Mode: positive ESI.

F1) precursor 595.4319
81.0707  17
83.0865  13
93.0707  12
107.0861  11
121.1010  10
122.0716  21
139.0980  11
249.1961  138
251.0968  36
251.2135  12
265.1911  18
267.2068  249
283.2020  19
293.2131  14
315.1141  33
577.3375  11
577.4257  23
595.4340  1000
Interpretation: Unknown. tR 4.9 min.

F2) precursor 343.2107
95.0860  439 <C7H11+>
97.0653  677 <C6H9O+>
107.0859  440 <C8H11+>
109.1016  808 <C8H13+>
119.0857  431 <C9H11+>
123.0807  614 <C8H11O+>
125.0965  766 <C8H13O+>
133.1014  827
137.0960  424 <C9H13O+>
151.0756  674 <C9H11O2+>
151.1118  747 <C10H15O+>
171.1019  408 <C9H15O3+>
261.1854  958 <C17H25O2+ (loss of CH6O4)>
271.1700  510 <C18H23O2+ (loss of H8O4)>
279.1951  751
289.1800  1000 <C18H25O3+ (loss of 3 H2O)>
307.1901  790
325.1997  594
Interpretation: Ion C18H31O6+, likely [M+H]+ of C18H30O6; structure open. tR 4.8 min.

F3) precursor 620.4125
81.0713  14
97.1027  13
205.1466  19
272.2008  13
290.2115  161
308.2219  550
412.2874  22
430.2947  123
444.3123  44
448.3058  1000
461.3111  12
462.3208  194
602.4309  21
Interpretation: Not annotated. tR 5.0 min.

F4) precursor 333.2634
81.0705  486 <C6H9+>
85.1018  116 <C6H13+>
93.0705  115 <C7H9+>
95.0860  481 <C7H11+>
107.0858  91 <C8H11+>
109.1015  229 <C8H13+>
113.0964  135 <C7H13O+>
121.1014  122
123.1170  183 <C9H15+>
133.1012  122
135.1169  105 <C10H15+>
137.1325  125 <C10H17+>
149.1326  142 <C11H17+>
173.1322  101 <C13H17+>
243.2108  128 <C18H27+ (loss of H10O5)>
261.2213  186 <C18H29O+ (loss of H8O4)>
279.2318  1000 <C18H31O2+ (loss of 3 H2O)>
297.2417  124
Interpretation: Ion C18H37O5+, likely [M+H]+ of C18H36O5; structure open. Class: Fatty Acyls. tR 4.9 min.
Ranked candidates for C18H36O5 [M+H]+: CCCCCC(O)C(O)CC(O)CCCCCCCCC(=O)O (in silico) 0.05; 9,10,13-trihydroxystearic acid, CCCCCC(O)CCC(O)C(O)CCCCCCCC(=O)O 0.04; 9,12,13-trihydroxyoctadecanoic acid, CCCCCC(O)C(O)CCC(O)CCCCCCCC(=O)O (in silico) 0.03; none of these 0.88

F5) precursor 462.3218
93.0702  11
149.1203  11
150.1277  11
174.1279  11
176.1073  20
244.2060  14
254.1909  12
272.1716  12
272.2011  212 <C18H26NO+>
290.2116  1000 <C18H28NO2+>
304.2278  24
346.2376  14
444.3121  17
462.3242  222 <precursor>
Interpretation: Formula only (level 4): ion C27H44NO5+; adduct uncertain. tR 4.7 min.

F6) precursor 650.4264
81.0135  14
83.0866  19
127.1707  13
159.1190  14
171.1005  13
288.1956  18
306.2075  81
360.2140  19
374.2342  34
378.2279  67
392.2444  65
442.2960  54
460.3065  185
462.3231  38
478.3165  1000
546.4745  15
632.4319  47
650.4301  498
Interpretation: No annotation. tR 4.7 min.

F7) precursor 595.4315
81.0706  18 <C6H9+>
83.0862  13
93.0707  16 <C7H9+>
95.0493  13 <C6H7O+>
95.0857  18 <C7H11+>
97.1016  17 <C7H13+>
125.0963  20 <C8H13O+>
188.0701  20
221.2017  18 <C14H25N2+>
249.1962  155 <C15H25N2O+>
251.2482  13 <C16H31N2+>
267.2068  321 <C15H27N2O2+>
293.2133  23
407.3272  14 <C24H43N2O3+>
479.3484  22 <C27H47N2O5+>
577.3405  21
577.4212  31 <C33H57N2O6+ (loss of H2O)>
595.4319  1000 <precursor>
Interpretation: C33H59N2O7+ fits the precursor and fragments; [M+H]+ of C33H58N2O7. Structure not assigned. tR 5.0 min.

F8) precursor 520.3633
97.1004  24
99.0796  12
107.0848  10
125.0964  27
189.1121  12
190.1228  327 <C12H16NO+>
208.1334  1000 <C12H18NO2+>
312.1975  18
330.2060  76
344.2230  17
348.1762  11
348.2171  353 <C20H30NO4+>
362.2330  70 <C21H32NO4+>
Interpretation: The ion is best explained as C30H50NO6+. tR 4.5 min.

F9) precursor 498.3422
81.0341  66 <C5H5O+>
83.0861  95 <C6H11+>
95.0496  81 <C6H7O+>
95.0860  64 <C7H11+>
109.1016  138 <C8H13+>
139.1118  318 <C9H15O+>
151.1120  68 <C10H15O+>
155.1067  236 <C9H15O2+>
163.1116  68 <C11H15O+>
170.1176  156 <C9H16NO2+>
173.1175  221 <C9H17O3+>
193.1224  196 <C12H17O2+>
211.1330  469 <C12H19O3+>
223.1331  102 <C13H19O3+>
275.2007  175 <C18H27O2+>
293.2112  1000 <C18H29O3+>
311.2217  239 <C18H31O4+>
498.3495  66 <precursor>
Interpretation: Ion formula C27H48NO7+; adduct and structure open. tR 5.2 min.

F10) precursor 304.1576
85.0291  58 <C4H5O2+>
91.0549  25
93.0704  94 <C7H9+>
95.0861  392 <C7H11+>
104.0534  226 <C4H10NS+>
109.1016  191 <C8H13+>
113.0602  40 <C6H9O2+>
119.0859  185 <C9H11+>
133.0320  124 <C5H9O2S+>
137.0963  262 <C9H13O+>
150.0585  349 <C5H12NO2S+>
155.1068  1000 <C9H15O2+>
192.1383  39
238.1438  61 <C13H20NO3+ (loss of CH6OS)>
256.1544  31
258.1526  25
286.1476  67 <C14H24NO3S+ (loss of H2O)>
304.1584  42 <precursor>
Interpretation: Ion C14H26NO4S+, likely [M+H]+ of C14H25NO4S; structure open. Class: Carboxylic acids and derivatives. tR 4.7 min.
Ranked candidates for C14H25NO4S [M+H]+: CCCCCC(=O)CCC(=O)NC(CCSC)C(=O)O (in silico) 0.11; CSCCC(NC(=O)CCC(=O)CCC(C)C)C(=O)O (in silico) 0.06; none of these 0.83

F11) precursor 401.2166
79.0549  290 <C6H7+>
81.0705  280 <C6H9+>
83.0860  232 <C6H11+>
93.0704  321 <C7H9+>
97.1017  820 <C7H13+>
107.0860  523 <C8H11+>
121.1014  657
125.0964  1000 <C8H13O+>
131.0857  501 <C10H11+>
149.0963  819 <C10H13O+>
167.1068  458 <C10H15O2+>
171.1017  383 <C9H15O3+>
177.0912  524 <C11H13O2+>
189.1122  758 <C9H17O4+>
195.1018  300 <C11H15O3+>
213.1122  335 <C11H17O4+>
319.1903  253 <C19H27O4+ (loss of CH6O4)>
401.2159  369 <precursor>
Interpretation: Ion C20H33O8+, likely [M+H]+ of C20H32O8; structure open. tR 4.6 min.

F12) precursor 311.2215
79.0548  208 <C6H7+>
81.0707  386 <C6H9+>
83.0863  239 <C6H11+>
93.0705  209 <C7H9+>
95.0496  243 <C6H7O+>
95.0861  425 <C7H11+>
97.1018  198 <C7H13+>
107.0860  284 <C8H11+>
109.1016  297 <C8H13+>
125.0966  215 <C8H13O+>
135.1172  194 <C10H15+>
139.1118  206 <C9H15O+>
149.0963  210 <C10H13O+>
151.1117  202 <C10H15O+>
155.1068  222 <C9H15O2+>
163.1117  226 <C11H15O+>
275.2007  637 <C18H27O2+ (loss of 2 H2O)>
293.2111  1000 <C18H29O3+ (loss of H2O)>
Interpretation: Ion formula C18H31O4+; adduct and structure open. Possibly an in-source product of F9. tR 5.2 min.

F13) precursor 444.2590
121.1014  142
149.0962  172 <C10H13O+>
154.1227  86 <C9H16NO+>
163.1119  199 <C11H15O+>
166.1228  84 <C10H16NO+>
172.1334  127 <C9H18NO2+>
173.0966  132 <C12H13O+>
191.1068  205 <C12H15O2+>
194.1178  130 <C11H16NO2+>
208.1332  148 <C12H18NO2+>
214.1439  92 <C11H20NO3+>
226.1439  458 <C12H20NO3+>
254.1388  1000 <C13H20NO4+>
272.1496  450 <C13H22NO5+>
356.2430  186 <C19H34NO5+ (loss of C3H4O3)>
398.2539  153 <C21H36NO6+ (loss of CH2O2)>
416.2644  137 <C21H38NO7+ (loss of CO)>
426.2473  152
Interpretation: Ion C22H38NO8+, likely [M+H]+ of C22H37NO8; structure open. tR 4.9 min.

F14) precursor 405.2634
81.0704  140
93.0705  125 <C7H9+>
95.0861  136 <C7H11+>
107.0862  154 <C8H11+>
109.1016  110 <C8H13+>
133.1012  99
145.1015  112 <C11H13+>
157.1016  147 <C12H13+>
159.1171  139 <C12H15+>
203.1065  220
305.2269  328 <C23H29+>
323.2375  401 <C23H31O+ (loss of CH6O4)>
333.2225  181 <C24H29O+ (loss of H8O4)>
341.2492  189 <C23H33O2+ (loss of CH2O2 + H2O)>
351.2319  1000 <C24H31O2+ (loss of 3 H2O)>
369.2429  620 <C24H33O3+ (loss of 2 H2O)>
387.2552  569 <C24H35O4+ (loss of H2O)>
405.2655  356 <precursor>
Interpretation: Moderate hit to 3a-7,12-diketo-cholanic-acid, CC(CCC(=O)O)C1CCC2C3C(=O)CC4CC(O)CCC4(C)C3CC(=O)C12C; C24H36O5 as [M+H]+. The formula is firmer than the structure. tR 4.7 min.

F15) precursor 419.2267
97.1017  523 <C7H13+>
107.0859  262 <C8H11+>
121.1015  313
125.0963  828 <C8H13O+>
139.1119  188 <C9H15O+>
149.0961  314 <C10H13O+>
155.1066  216 <C9H15O2+>
167.1068  300 <C10H15O2+>
171.1017  376 <C9H15O3+>
173.1177  280 <C9H17O3+>
177.0910  182 <C11H13O2+>
185.1174  972 <C10H17O3+>
189.1123  1000 <C9H17O4+>
195.1018  199 <C11H15O3+>
213.1120  511 <C11H17O4+>
293.2114  173 <C18H29O3+>
355.2114  203 <C19H31O6+ (loss of CH2O2 + H2O)>
401.2173  327 <C20H33O8+ (loss of H2O)>
Interpretation: Tentative composition C20H35O9+. Another ion of the same compound would help confirm this. tR 4.7 min.

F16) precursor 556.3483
81.0705  175 <C6H9+>
93.0704  152 <C7H9+>
95.0860  210 <C7H11+>
99.0810  137 <C6H11O+>
109.1015  167 <C8H13+>
121.1012  127
137.0961  125 <C9H13O+>
139.1118  268 <C9H15O+>
151.1118  330 <C10H15O+>
154.1227  138 <C9H16NO+>
172.1333  174 <C9H18NO2+>
173.1173  141 <C9H17O3+>
177.1277  183 <C12H17O+>
237.1491  169 <C14H21O3+>
275.2005  130 <C18H27O2+>
291.1954  127 <C18H27O3+>
293.2110  1000 <C18H29O3+>
538.3371  126
Interpretation: Tentative composition C29H50NO9+. Another ion of the same compound would help confirm this. tR 5.2 min.

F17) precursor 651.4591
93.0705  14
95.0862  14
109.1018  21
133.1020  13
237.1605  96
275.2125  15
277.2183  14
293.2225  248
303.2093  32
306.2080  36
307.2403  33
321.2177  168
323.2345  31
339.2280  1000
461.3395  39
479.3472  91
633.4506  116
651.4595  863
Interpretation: Unknown. tR 4.9 min.

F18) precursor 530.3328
121.1015  98
132.1021  335 <C6H14NO2+>
135.1170  103 <C10H15+>
145.1011  110 <C11H13+>
149.0961  179 <C10H13O+>
163.1118  254 <C11H15O+>
173.0965  107 <C12H13O+>
182.1537  148 <C11H20NO+>
184.1332  297 <C10H18NO2+>
191.1066  215 <C12H15O2+>
209.1176  97 <C12H17O3+>
226.1438  348 <C12H20NO3+>
227.1278  243 <C12H19O4+>
280.1919  183 <C16H26NO3+>
322.2021  176 <C18H28NO4+>
340.2120  1000 <C18H30NO5+>
358.2227  958 <C18H32NO6+>
494.3109  189
Interpretation: Ion C27H48NO9+, likely [M+H]+ of C27H47NO9; structure open. tR 5.2 min.

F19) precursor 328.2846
81.0705  13
83.0860  14
95.0860  22
109.1013  32
112.1129  11
128.1436  1000 <C8H18N+>
140.1071  19
142.1592  441 <C9H20N+>
154.1228  85 <C9H16NO+>
158.1178  15
168.1387  13
172.1330  14
186.1492  193 <C10H20NO2+>
200.1644  23
254.1988  20
292.1945  20
328.2848  82 <precursor>
Interpretation: Ion formula C19H38NO3+; adduct and structure open. tR 4.8 min.

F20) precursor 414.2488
97.1016  89 <C7H13+>
107.0859  83 <C8H11+>
125.0964  88 <C8H13O+>
137.0598  124 <C8H9O2+>
139.1119  93 <C9H15O+>
149.0963  84 <C10H13O+>
170.1178  224 <C9H16NO2+>
184.1334  244 <C10H18NO2+>
227.1276  91 <C12H19O4+>
235.1328  117 <C14H19O3+>
253.1440  109 <C14H21O4+>
280.1908  452 <C16H26NO3+>
298.2016  93 <C16H28NO4+>
336.2171  131 <C19H30NO4+ (loss of C2H6O3)>
354.2277  136 <C19H32NO5+ (loss of C2H4O2)>
378.2286  206 <C21H32NO5+ (loss of 2 H2O)>
396.2384  703 <C21H34NO6+ (loss of H2O)>
414.2488  1000 <precursor>
Interpretation: Formula only (level 4): C21H35NO7, [M+H]+. tR 4.6 min.

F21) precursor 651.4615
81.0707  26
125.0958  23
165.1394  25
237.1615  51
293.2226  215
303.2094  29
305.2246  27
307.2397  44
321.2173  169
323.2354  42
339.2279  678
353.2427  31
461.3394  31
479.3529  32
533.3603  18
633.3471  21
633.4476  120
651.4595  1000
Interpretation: No annotation. tR 4.9 min.

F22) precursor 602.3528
95.0862  93 <C7H11+>
97.1018  97 <C7H13+>
107.0862  99 <C8H11+>
125.0964  131 <C8H13O+>
163.1116  90 <C11H15O+>
170.1178  225 <C9H16NO2+>
184.1328  174 <C10H18NO2+>
226.1445  168 <C12H20NO3+>
227.1279  98 <C12H19O4+>
237.1487  101 <C14H21O3+>
290.2117  138 <C18H28NO2+>
293.2117  150 <C18H29O3+>
336.2172  183 <C19H30NO4+>
354.2286  117 <C19H32NO5+>
378.2271  199
396.2386  1000 <C21H34NO6+>
414.2489  791 <C21H36NO7+>
444.3102  72
Interpretation: Tentative composition C30H52NO11+. tR 5.0 min.

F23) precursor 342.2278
95.0860  192 <C7H11+>
97.1016  81 <C7H13+>
107.0859  74 <C8H11+>
109.1015  182 <C8H13+>
112.1125  270 <C7H14N+>
125.0968  127 <C8H13O+>
133.0318  90
137.0963  140 <C9H13O+>
154.1227  335 <C9H16NO+>
155.1065  83 <C9H15O2+>
170.1178  353 <C9H16NO2+>
172.1334  440 <C9H18NO2+>
226.1433  72
264.1961  284 <C16H26NO2+ (loss of C2H6O3)>
282.2062  305 <C16H28NO3+ (loss of C2H4O2)>
296.1314  456
324.2168  1000 <C18H30NO4+ (loss of H2O)>
342.2266  763 <precursor>
Interpretation: Ion formula C18H32NO5+; adduct and structure open. tR 4.9 min.

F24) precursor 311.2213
79.0549  143 <C6H7+>
81.0705  259 <C6H9+>
83.0862  148 <C6H11+>
93.0704  264 <C7H9+>
95.0496  164 <C6H7O+>
95.0861  243 <C7H11+>
99.0810  170 <C6H11O+>
107.0860  184 <C8H11+>
109.1016  274 <C8H13+>
121.1015  154
135.1172  153 <C10H15+>
139.1120  393 <C9H15O+>
151.1120  201 <C10H15O+>
155.1068  186 <C9H15O2+>
163.1121  160 <C11H15O+>
165.1275  165 <C11H17O+>
275.2006  380 <C18H27O2+ (loss of 2 H2O)>
293.2113  1000 <C18H29O3+ (loss of H2O)>
Interpretation: Ion formula C18H31O4+; adduct and structure open. Class: Fatty Acyls. tR 4.8 min.

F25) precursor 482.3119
75.0271  63
81.0706  92 <C6H9+>
93.0704  60 <C7H9+>
95.0860  74 <C7H11+>
123.0807  66 <C8H11O+>
193.1225  60 <C12H17O2+>
276.1962  371 <C17H26NO2+>
294.2072  382 <C17H28NO3+>
330.2071  236
348.2162  106
366.2276  400 <C20H32NO5+>
382.2747  62 <C25H36NO2+>
400.2848  121 <C25H38NO3+ (loss of CH6O4)>
410.2719  98
428.2807  415 <C26H38NO4+ (loss of 3 H2O)>
446.2903  597 <C26H40NO5+ (loss of 2 H2O)>
464.3015  1000 <C26H42NO6+ (loss of H2O)>
482.3079  138 <precursor>
Interpretation: Tentative composition C26H44NO7+. tR 5.1 min.

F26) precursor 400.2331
79.0549  102 <C6H7+>
81.0706  117 <C6H9+>
83.0863  111 <C6H11+>
93.0704  114 <C7H9+>
95.0862  154 <C7H11+>
109.1016  306 <C8H13+>
119.0861  115 <C9H11+>
137.0962  108 <C9H13O+>
139.1119  708 <C9H15O+>
151.1118  168 <C10H15O+>
155.1068  313 <C9H15O2+>
165.1278  165 <C11H17O+>
173.1173  375 <C9H17O3+>
211.1330  183 <C12H19O3+>
237.1488  134 <C14H21O3+>
275.2014  203 <C18H27O2+>
293.2111  1000 <C18H29O3+>
311.2222  204 <C18H31O4+ (loss of C2H3NO3)>
Interpretation: Tentative composition C20H34NO7+. Another ion of the same compound would help confirm this. tR 4.9 min.

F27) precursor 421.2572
81.0705  84
93.0704  90 <C7H9+>
105.0700  92 <C8H9+>
145.1007  101 <C11H13+>
147.1171  92 <C11H15+>
157.1015  109 <C12H13+>
159.1170  128 <C12H15+>
185.1328  184 <C14H17+>
209.1330  85 <C16H17+>
333.2204  182
339.2318  81
341.2478  292 <C23H33O2+ (loss of CH4O4)>
351.2323  534
357.2429  173
369.2431  801
387.2540  1000
405.2639  273
405.3134  187
Interpretation: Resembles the [M+H]+ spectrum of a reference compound (CC(CCC(=O)OCCCO)C1CCC2C3C(=O)CC4CC(O)CCC4(C)C3CC(=O)C12C, m/z 463.3054); the precursor differs by -C3H6. Formula C24H36O6, [M+H]+. The scaffold is a hypothesis. tR 4.5 min.

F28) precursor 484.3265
81.0341  105 <C5H5O+>
81.0705  127 <C6H9+>
93.0706  124 <C7H9+>
95.0495  108 <C6H7O+>
95.0861  118 <C7H11+>
109.1016  250 <C8H13+>
139.1118  572 <C9H15O+>
151.1120  178 <C10H15O+>
155.1068  344 <C9H15O2+>
156.1018  114 <C8H14NO2+>
173.1176  400 <C9H17O3+>
174.1127  135 <C8H16NO3+>
193.1224  245 <C12H17O2+>
211.1330  572 <C12H19O3+>
275.2006  165 <C18H27O2+>
293.2111  1000 <C18H29O3+>
311.2230  146 <C18H31O4+>
484.3270  131 <precursor>
Interpretation: Level 4: C26H46NO7+. tR 5.0 min.

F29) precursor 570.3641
81.0705  133 <C6H9+>
83.0862  147 <C6H11+>
95.0862  140 <C7H11+>
109.1017  254 <C8H13+>
137.0966  125 <C9H13O+>
139.1121  431 <C9H15O+>
151.1117  148 <C10H15O+>
155.1068  283 <C9H15O2+>
162.1126  142 <C7H16NO3+>
173.1175  309 <C9H17O3+>
193.1225  137 <C12H17O2+>
211.1330  386 <C12H19O3+>
260.0573  189
275.2016  126 <C18H27O2+>
293.2111  1000 <C18H29O3+>
311.2226  179 <C18H31O4+>
552.3527  136
570.3586  203 <precursor>
Interpretation: Formula only (level 4): C30H51NO9, [M+H]+. tR 5.1 min.

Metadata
Organism or sample type: Mus musculus
Instrument: Q Exactive
Health: healthy
Extract: methanol-water (4:1)
Diet phase: returned to normal diet
Material: feces
Method: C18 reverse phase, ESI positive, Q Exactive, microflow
Time: day 75
Treatment: iron-supplemented diet (0.6% Fe)
Project: 09182020 Mouse diet study microflow
Accession: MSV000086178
